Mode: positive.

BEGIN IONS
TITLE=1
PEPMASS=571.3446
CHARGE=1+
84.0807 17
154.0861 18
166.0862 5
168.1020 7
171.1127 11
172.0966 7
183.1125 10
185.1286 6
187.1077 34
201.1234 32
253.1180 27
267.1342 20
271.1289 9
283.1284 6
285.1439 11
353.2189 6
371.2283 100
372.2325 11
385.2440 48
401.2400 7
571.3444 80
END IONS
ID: Likely formula C26H46N6O8 ([M+H]+, ion C26H47N6O8+). Retention 218 s.
Annotated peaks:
571.3444 precursor
401.2400 C18H33N4O6+
385.2440 C18H33N4O5+
371.2283 C17H31N4O5+
353.2189 C17H29N4O4+
285.1439 C13H21N2O5+
283.1284 C13H19N2O5+
271.1289 C12H19N2O5+
267.1342 C13H19N2O4+
253.1180 C12H17N2O4+
201.1234 C9H17N2O3+
187.1077 C8H15N2O3+
185.1286 C9H17N2O2+
183.1125 C9H15N2O2+
172.0966 C8H14NO3+
171.1127 C8H15N2O2+
168.1020 C9H14NO2+
166.0862 C9H12NO2+
154.0861 C8H12NO2+
84.0807 C5H10N+

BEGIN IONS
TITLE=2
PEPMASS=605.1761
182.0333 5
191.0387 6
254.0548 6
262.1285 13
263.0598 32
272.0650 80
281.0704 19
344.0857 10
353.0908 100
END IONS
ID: Not annotated. Retention 132 s.

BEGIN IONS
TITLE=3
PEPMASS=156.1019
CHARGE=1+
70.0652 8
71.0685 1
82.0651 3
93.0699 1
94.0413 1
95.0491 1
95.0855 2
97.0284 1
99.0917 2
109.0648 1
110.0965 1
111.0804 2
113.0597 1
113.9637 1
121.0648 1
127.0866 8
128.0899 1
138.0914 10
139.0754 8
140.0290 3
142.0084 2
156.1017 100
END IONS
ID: Likely formula C8H13NO2 ([M+H]+, ion C8H14NO2+). Retention 214 s.
Annotated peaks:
156.1017 precursor
139.0754 C8H11O2+ (loss of NH3)
138.0914 C8H12NO+ (loss of H2O)
121.0648 C8H9O+ (loss of H2O + NH3)
113.0597 C6H9O2+ (loss of C2H5N)
111.0804 C7H11O+ (loss of CH3NO)
110.0965 C7H12N+ (loss of CH2O2)
109.0648 C7H9O+ (loss of CH5NO)
97.0284 C5H5O2+ (loss of C3H9N)
95.0855 C7H11+ (loss of CH3NO2)
95.0491 C6H7O+ (loss of C2H7NO)
94.0413 C6H6O+•
93.0699 C7H9+ (loss of CH5NO2)
82.0651 C5H8N+ (loss of C3H6O2)
70.0652 C4H8N+ (loss of C4H6O2)

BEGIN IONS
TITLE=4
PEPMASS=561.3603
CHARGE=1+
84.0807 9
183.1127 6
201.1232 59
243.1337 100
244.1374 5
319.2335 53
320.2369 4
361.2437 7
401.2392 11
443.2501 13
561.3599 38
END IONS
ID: Neutral formula C25H48N6O8 ([M+H]+); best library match deferoxamine, SMILES CC(=O)N(O)CCCCCNC(=O)CCC(=O)N(O)CCCCCNC(=O)CCC(=O)N(O)CCCCCN. A positional isomer or stereoisomer could give the same spectrum. Retention 192 s.
Annotated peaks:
561.3599 precursor
443.2501 C20H35N4O7+
401.2392 C18H33N4O6+
361.2437 C16H33N4O5+
319.2335 C14H31N4O4+ from *N(O)CCCCCNC(=O)CCC(=O)N(O)CCCCCN
243.1337 C11H19N2O4+ from *C(=O)CCC(=O)NCCCCCN(O)C(C)=O
201.1232 C9H17N2O3+
183.1127 C9H15N2O2+
84.0807 C5H10N+

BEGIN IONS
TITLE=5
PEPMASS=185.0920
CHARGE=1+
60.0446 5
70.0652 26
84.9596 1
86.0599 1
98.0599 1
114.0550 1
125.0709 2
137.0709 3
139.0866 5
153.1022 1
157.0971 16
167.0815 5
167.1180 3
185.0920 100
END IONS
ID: Likely formula C8H12N2O3 ([M+H]+, ion C8H13N2O3+). Retention 149 s.
Possible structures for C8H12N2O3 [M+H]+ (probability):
17% O=C1NC(CO)C(=O)N2CCCC12
83% other
Annotated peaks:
185.0920 precursor
167.0815 C8H11N2O2+ (loss of H2O)
157.0971 C7H13N2O2+ (loss of CO)
139.0866 C7H11N2O+ (loss of CH2O2)
137.0709 C7H9N2O+ (loss of CH4O2)
125.0709 C6H9N2O+ (loss of C2H4O2)
114.0550 C5H8NO2+ (loss of C3H5NO)
98.0599 C5H8NO+ (loss of C3H5NO2)
86.0599 C4H8NO+ (loss of C4H5NO2)
70.0652 C4H8N+
60.0446 C2H6NO+

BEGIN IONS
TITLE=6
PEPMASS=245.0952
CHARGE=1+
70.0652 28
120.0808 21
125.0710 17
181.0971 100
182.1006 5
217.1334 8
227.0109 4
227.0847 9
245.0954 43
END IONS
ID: Likely formula C10H16N2O3S ([M+H]+, ion C10H17N2O3S+). Class: Carboxylic acids and derivatives. Retention 187 s.
Possible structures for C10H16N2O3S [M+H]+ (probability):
34% Cyclo(L-Pro-OMet), C[S+]([O-])CCC1NC(=O)C2CCCN2C1=O
66% other
Annotated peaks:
245.0954 precursor
227.0847 C10H15N2O2S+ (loss of H2O)
181.0971 C9H13N2O2+ (loss of CH4OS)
125.0710 C6H9N2O+
120.0808 C8H10N+
70.0652 C4H8N+

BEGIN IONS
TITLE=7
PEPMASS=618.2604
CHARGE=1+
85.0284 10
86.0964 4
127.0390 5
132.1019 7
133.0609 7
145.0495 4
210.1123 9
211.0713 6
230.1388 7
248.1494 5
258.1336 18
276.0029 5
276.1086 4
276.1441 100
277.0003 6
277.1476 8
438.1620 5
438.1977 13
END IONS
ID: Likely formula C24H43NO17 ([M+H]+, ion C24H44NO17+). Retention 138 s.
Annotated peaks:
438.1977 C18H32NO11+
438.1620 C17H28NO12+
276.1441 C12H22NO6+
276.1086 C11H18NO7+
258.1336 C12H20NO5+
248.1494 C11H22NO5+
230.1388 C11H20NO4+
210.1123 C11H16NO3+
145.0495 C6H9O4+
132.1019 C6H14NO2+
127.0390 C6H7O3+
86.0964 C5H12N+
85.0284 C4H5O2+

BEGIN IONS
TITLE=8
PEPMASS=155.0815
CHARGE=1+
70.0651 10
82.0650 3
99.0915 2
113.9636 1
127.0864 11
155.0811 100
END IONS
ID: Cyclo-prolylglycine, O=C1NCC(=O)N2CCCC12 or a close isomer (C7H10N2O2, [M+H]+). Retention 188 s.
Possible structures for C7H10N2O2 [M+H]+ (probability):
92% Cyclo-prolylglycine, O=C1NCC(=O)N2CCCC12
8% other
Annotated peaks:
155.0811 precursor
127.0864 C6H11N2O+ (loss of CO)
99.0915 C5H11N2+ (loss of C2O2)
82.0650 C5H8N+ (loss of C2H3NO2)
70.0651 C4H8N+ (loss of C3H3NO2)

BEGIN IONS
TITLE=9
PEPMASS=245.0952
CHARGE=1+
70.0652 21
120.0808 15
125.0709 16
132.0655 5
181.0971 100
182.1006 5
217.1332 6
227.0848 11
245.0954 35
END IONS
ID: Likely formula C10H16N2O3S ([M+H]+, ion C10H17N2O3S+). Retention 146 s.
Possible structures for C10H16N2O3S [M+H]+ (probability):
34% Cyclo(L-Pro-OMet), C[S+]([O-])CCC1NC(=O)C2CCCN2C1=O
66% other
Annotated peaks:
245.0954 precursor
227.0848 C10H15N2O2S+ (loss of H2O)
181.0971 C9H13N2O2+ (loss of CH4OS)
132.0655 C5H10NO3+
125.0709 C6H9N2O+
120.0808 C8H10N+
70.0652 C4H8N+

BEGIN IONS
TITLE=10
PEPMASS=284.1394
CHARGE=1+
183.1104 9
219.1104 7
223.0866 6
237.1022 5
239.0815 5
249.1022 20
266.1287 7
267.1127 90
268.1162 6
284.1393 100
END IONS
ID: Likely formula C16H17N3O2 ([M+H]+, ion C16H18N3O2+). Retention 197 s.
Annotated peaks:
284.1393 precursor
267.1127 C16H15N2O2+ (loss of NH3)
266.1287 C16H16N3O+ (loss of H2O)
249.1022 C16H13N2O+ (loss of H2O + NH3)
239.0815 C14H11N2O2+ (loss of C2H7N)
237.1022 C15H13N2O+ (loss of CH5NO)
223.0866 C14H11N2O+ (loss of C2H7NO)

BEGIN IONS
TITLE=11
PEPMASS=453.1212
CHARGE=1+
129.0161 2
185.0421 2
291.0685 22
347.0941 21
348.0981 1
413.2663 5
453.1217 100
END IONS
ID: Likely formula C15H26O14 ([M+Na]+, ion C15H26NaO14+). Retention 159 s.
Possible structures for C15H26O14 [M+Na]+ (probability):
5% A-Mannopyranosyl-(1->2)-a-glucopyran, O=C(O)C(CO)OC1OC(CO)C(O)C(O)C1OC1OC(CO)C(O)C(O)C1O
5% 2-O-[alpha-glucosyl-(1->6)-glucosyl]-glyceric acid, O=C(O)C(CO)OC1OC(COC2OC(CO)C(O)C(O)C2O)C(O)C(O)C1O
90% other
Annotated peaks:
453.1217 precursor
347.0941 C12H20NaO10+
291.0685 C9H16NaO9+
185.0421 C6H10NaO5+
129.0161 C3H6NaO4+

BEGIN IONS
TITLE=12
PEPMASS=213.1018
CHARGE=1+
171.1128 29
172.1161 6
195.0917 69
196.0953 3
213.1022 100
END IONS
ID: Likely formula C13H12N2O ([M+H]+, ion C13H13N2O+). Retention 204 s.
Possible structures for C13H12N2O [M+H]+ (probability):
7% Cordysinin C, CC(O)c1nccc2c1[nH]c1ccccc12
4% 2-(9H-beta-Carbolin-1-yl)ethanol, OCCc1nccc2c1[nH]c1ccccc12
89% other
Annotated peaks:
213.1022 precursor
195.0917 C13H11N2+ (loss of H2O)

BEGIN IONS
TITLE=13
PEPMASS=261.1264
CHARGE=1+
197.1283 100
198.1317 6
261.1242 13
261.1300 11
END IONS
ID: Likely formula C11H20N2O3S ([M+H]+, ion C11H21N2O3S+). Retention 200 s.
Annotated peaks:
261.1242 precursor
197.1283 C10H17N2O2+ (loss of CH4OS)

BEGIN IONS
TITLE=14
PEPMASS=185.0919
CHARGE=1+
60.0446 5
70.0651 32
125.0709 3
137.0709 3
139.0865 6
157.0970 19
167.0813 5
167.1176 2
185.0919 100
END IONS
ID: Composition C8H13N2O3+; not identified further. Retention 169 s.
Possible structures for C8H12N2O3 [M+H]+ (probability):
47% O=C1NC(CO)C(=O)N2CCCC12
53% other
Annotated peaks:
185.0919 precursor
167.0813 C8H11N2O2+ (loss of H2O)
157.0970 C7H13N2O2+ (loss of CO)
139.0865 C7H11N2O+ (loss of CH2O2)
137.0709 C7H9N2O+ (loss of CH4O2)
125.0709 C6H9N2O+ (loss of C2H4O2)
70.0651 C4H8N+
60.0446 C2H6NO+

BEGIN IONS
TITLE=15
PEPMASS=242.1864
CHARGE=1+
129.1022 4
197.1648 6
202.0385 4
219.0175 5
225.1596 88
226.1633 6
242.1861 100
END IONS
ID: Likely formula C12H23N3O2 ([M+H]+, ion C12H24N3O2+). Retention 131 s.
Possible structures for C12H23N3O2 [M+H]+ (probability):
40% 3-(4-aminobutyl)-6-(2-methylpropyl)piperazine-2,5-dione, CC(C)CC1NC(=O)C(CCCCN)NC1=O
10% 3-(4-aminobutyl)-6-[(2S)-butan-2-yl]piperazine-2,5-dione, CCC(C)C1NC(=O)C(CCCCN)NC1=O (in silico)
50% other
Annotated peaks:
242.1861 precursor
225.1596 C12H21N2O2+ (loss of NH3)
197.1648 C11H21N2O+ (loss of CH3NO)
129.1022 C6H13N2O+

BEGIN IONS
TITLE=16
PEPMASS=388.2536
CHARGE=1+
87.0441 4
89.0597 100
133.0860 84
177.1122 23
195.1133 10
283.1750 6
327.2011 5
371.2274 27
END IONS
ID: Octaethylene glycol, OCCOCCOCCOCCOCCOCCOCCOCCO; C16H34O9, [M+NH4]+. No standard was run. Retention 197 s.
Possible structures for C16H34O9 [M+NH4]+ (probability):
90% Octaethylene glycol, OCCOCCOCCOCCOCCOCCOCCOCCO
10% other
Annotated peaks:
371.2274 C16H35O9+ (loss of NH3)
327.2011 C14H31O8+ from *OCCOCCOCCOCCOCCOCCOCCO
283.1750 C12H27O7+ from *OCCOCCOCCOCCOCCOCCO
177.1122 C8H17O4+ from *CCOCCOCCOCCO
133.0860 C6H13O3+ from *CCOCCOCCO
89.0597 C4H9O2+ from *CCOCCO
87.0441 C4H7O2+

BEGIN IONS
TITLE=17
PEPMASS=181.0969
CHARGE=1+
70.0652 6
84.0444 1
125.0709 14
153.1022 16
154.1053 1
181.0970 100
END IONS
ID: Composition C9H13N2O2+; not identified further. Retention 189 s.
Possible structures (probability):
10% O=C1NC(CCO)C(=O)N2CCCC12 as [M+H-H2O]+
10% CC=C1NC(=O)C2CCCN2C1=O as [M+H]+
80% other
Annotated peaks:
181.0970 precursor
153.1022 C8H13N2O+ (loss of CO)
125.0709 C6H9N2O+ (loss of C3H4O)
84.0444 C4H6NO+ (loss of C5H7NO)
70.0652 C4H8N+

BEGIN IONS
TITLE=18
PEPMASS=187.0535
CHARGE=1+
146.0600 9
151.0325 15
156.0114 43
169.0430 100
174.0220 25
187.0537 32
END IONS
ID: Likely formula C7H10N2O2S ([M+H]+, ion C7H11N2O2S+). Class: Azoles. Retention 216 s.
Possible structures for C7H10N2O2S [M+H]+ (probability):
47% 2-(1-hydroxyethyl)-N-methyl-1,3-thiazole-4-carboxamide, CNC(=O)c1csc(C(C)O)n1
53% other
Annotated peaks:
187.0537 precursor
169.0430 C7H9N2OS+ (loss of H2O)
156.0114 C6H6NO2S+ (loss of CH5N)
151.0325 C7H7N2S+ (loss of 2 H2O)

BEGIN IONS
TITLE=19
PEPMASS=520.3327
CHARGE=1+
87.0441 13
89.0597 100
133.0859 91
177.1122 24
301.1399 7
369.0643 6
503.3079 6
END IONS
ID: [M+NH4]+ of undecaethylene glycol (C22H46O12); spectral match. OCCOCCOCCOCCOCCOCCOCCOCCOCCOCCOCCO Regioisomers cannot be ruled out by MS2. Retention 216 s.
Annotated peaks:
503.3079 C22H47O12+ (loss of NH3)
177.1122 C8H17O4+ from *CCOCCOCCOCCO
133.0859 C6H13O3+ from *CCOCCOCCO
89.0597 C4H9O2+ from *CCOCCO
87.0441 C4H7O2+

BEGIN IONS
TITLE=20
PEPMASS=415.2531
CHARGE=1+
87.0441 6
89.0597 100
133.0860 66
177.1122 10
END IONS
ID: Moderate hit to Nonaethylene glycol, OCCOCCOCCOCCOCCOCCOCCOCCOCCO; C18H38O10 as [M+H]+. The formula is firmer than the structure. Retention 203 s.
Annotated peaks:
177.1122 C8H17O4+
133.0860 C6H13O3+
89.0597 C4H9O2+
87.0441 C4H7O2+

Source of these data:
Organism: Micromonospora chokoriensis
Mass spectrometer: Q Exactive
Extract: Bligh and Dyer extraction, lower layer, methanol reconstituted
Medium: A1 agar
Method: Q Exactive
Title: Micromonospora DesFerrioxamines
